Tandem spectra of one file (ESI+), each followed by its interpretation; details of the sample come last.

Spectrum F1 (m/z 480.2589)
peaks = {431.2046: 0.285, 413.1887: 0.124, 403.2144: 0.112, 399.1794: 0.151, 385.1973: 0.122, 371.1856: (0.174, "C22H27O5+ (C3H11NO3 lost)"), 353.1746: (0.152, "C22H25O4+ (C3H13NO4 lost)"), 339.1597: 0.107, 325.1808: 0.115, 311.1640: 0.141, 184.0731: (0.183, "C9H12O4+•"), 159.1169: (0.109, "C12H15+"), 157.1007: (0.114, "C12H13+"), 145.1013: (0.139, "C11H13+"), 133.1014: (0.182, "C10H13+"), 121.1015: (0.159, "C9H13+"), 119.0857: (0.136, "C9H11+"), 109.1017: (0.137, "C8H13+"), 109.0652: (0.152, "C7H9O+"), 107.0859: (0.179, "C8H11+"), 104.1074: 1.000, 95.0860: (0.129, "C7H11+")}
Interpretation: Composition C25H38NO8+; not identified further. tR 10.0 min.

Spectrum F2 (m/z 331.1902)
peaks = {331.1901: (1.000, "C20H27O4+ (precursor)"), 313.1796: (0.361, "C20H25O3+ (H2O lost)"), 299.1641: (0.590, "C19H23O3+ (CH4O lost)"), 285.1847: (0.316, "C19H25O2+ (CH2O2 lost)"), 281.1536: (0.278, "C19H21O2+ (CH6O2 lost)"), 271.1693: (0.678, "C18H23O2+ (C2H4O2 lost)"), 271.1331: (0.352, "C17H19O3+ (C3H8O lost)"), 257.1541: (0.375, "C17H21O2+ (C3H6O2 lost)"), 253.1586: (0.355, "C18H21O+ (C2H6O3 lost)"), 239.1432: (0.292, "C17H19O+ (C3H8O3 lost)"), 225.1637: (0.367, "C17H21+ (C3H6O4 lost)"), 215.1069: (0.260, "C14H15O2+ (C6H12O2 lost)"), 211.1482: (0.395, "C16H19+ (C4H8O4 lost)"), 211.1119: (0.338, "C15H15O+ (C5H12O3 lost)"), 183.1166: (0.307, "C14H15+ (C6H12O4 lost)"), 171.1166: (0.306, "C13H15+ (C7H12O4 lost)"), 169.1011: (0.258, "C13H13+ (C7H14O4 lost)"), 121.1014: (0.282, "C9H13+"), 119.0857: (0.322, "C9H11+"), 107.0857: (0.269, "C8H11+"), 95.0861: (0.287, "C7H11+"), 81.0704: (0.314, "C6H9+")}
Interpretation: Composition C20H27O4+; not identified further. tR 10.1 min.

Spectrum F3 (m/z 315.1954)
peaks = {315.1957: (1.000, "C20H27O3+ (precursor)"), 297.1850: (0.215, "C20H25O2+ (H2O lost)"), 283.1692: (0.141, "C19H23O2+ (CH4O lost)"), 283.1328: 0.136, 269.1924: 0.103, 255.1741: (0.145, "C18H23O+ (C2H4O2 lost)"), 255.1381: (0.283, "C17H19O2+ (C3H8O lost)"), 241.1221: (0.141, "C16H17O2+ (C4H10O lost)"), 237.1272: (0.094, "C17H17O+ (C3H10O2 lost)"), 227.1428: (0.162, "C16H19O+ (C4H8O2 lost)"), 223.1122: 0.146, 213.1284: (0.146, "C15H17O+ (C5H10O2 lost)"), 209.1327: (0.120, "C16H17+ (C4H10O3 lost)"), 199.1115: (0.142, "C14H15O+ (C6H12O2 lost)"), 195.1172: (0.157, "C15H15+ (C5H12O3 lost)"), 187.1118: (0.708, "C13H15O+ (C7H12O2 lost)"), 173.0964: (0.095, "C12H13O+ (C8H14O2 lost)"), 171.1171: (0.096, "C13H15+ (C7H12O3 lost)"), 157.1011: (0.095, "C12H13+ (C8H14O3 lost)"), 145.1011: (0.099, "C11H13+ (C9H14O3 lost)"), 119.0859: (0.109, "C9H11+ (C11H16O3 lost)"), 105.0702: (0.093, "C8H9+")}
Interpretation: Composition C20H27O3+; not identified further. tR 10.1 min.

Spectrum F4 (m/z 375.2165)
peaks = {375.2157: (1.000, "C22H31O5+ (precursor)"), 343.1906: (0.796, "C21H27O4+ (CH4O lost)"), 343.1527: 0.498, 315.1957: (0.447, "C20H27O3+ (C2H4O2 lost)"), 315.1588: (0.447, "C19H23O4+ (C3H8O lost)"), 301.1799: (0.425, "C19H25O3+ (C3H6O2 lost)"), 283.1692: (0.554, "C19H23O2+ (C3H8O3 lost)"), 283.1330: 0.451, 269.1537: (0.484, "C18H21O2+ (C4H10O3 lost)"), 255.1376: (0.441, "C17H19O2+ (C5H12O3 lost)"), 241.1224: (0.396, "C16H17O2+ (C6H14O3 lost)"), 223.1489: (0.382, "C17H19+ (C5H12O5 lost)"), 213.1274: (0.396, "C15H17O+ (C7H14O4 lost)"), 209.1333: (0.366, "C16H17+ (C6H14O5 lost)"), 157.1012: (0.454, "C12H13+"), 145.1012: (0.381, "C11H13+"), 135.0808: (0.381, "C9H11O+"), 119.0856: (0.492, "C9H11+"), 107.0857: (0.385, "C8H11+"), 105.0705: (0.370, "C8H9+"), 95.0860: (0.376, "C7H11+"), 91.0547: (0.452, "C7H7+")}
Interpretation: Composition C22H31O5+; not identified further. tR 10.1 min.

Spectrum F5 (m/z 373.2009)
peaks = {373.2003: (0.193, "C22H29O5+ (precursor)"), 355.1905: (0.124, "C22H27O4+ (H2O lost)"), 327.1952: (0.131, "C21H27O3+ (CH2O2 lost)"), 309.1840: 0.132, 233.1167: 0.174, 201.0909: (0.152, "C13H13O2+ (C9H16O3 lost)"), 191.1066: (0.135, "C12H15O2+ (C10H14O3 lost)"), 173.0961: (0.320, "C12H13O+"), 145.1012: (0.153, "C11H13+"), 145.0647: (0.126, "C10H9O+"), 135.0805: (0.395, "C9H11O+"), 131.0856: (0.108, "C10H11+"), 121.0650: (0.109, "C8H9O+"), 119.0858: (0.335, "C9H11+"), 117.0701: (0.278, "C9H9+"), 107.0859: (0.129, "C8H11+"), 105.0703: (0.129, "C8H9+"), 95.0860: (0.138, "C7H11+"), 93.0704: (0.436, "C7H9+"), 91.0547: (1.000, "C7H7+"), 81.0704: (0.107, "C6H9+"), 79.0548: (0.213, "C6H7+")}
Interpretation: Composition C22H29O5+; not identified further. tR 10.1 min.

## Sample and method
Source given for the study: environmental samples
Mass spectrometer: Q Exactive
Material: seawater dissolved organic matter
Extract: solid-phase extraction, PPL cartridge
Setting: California Current Ecosystem, open ocean
Data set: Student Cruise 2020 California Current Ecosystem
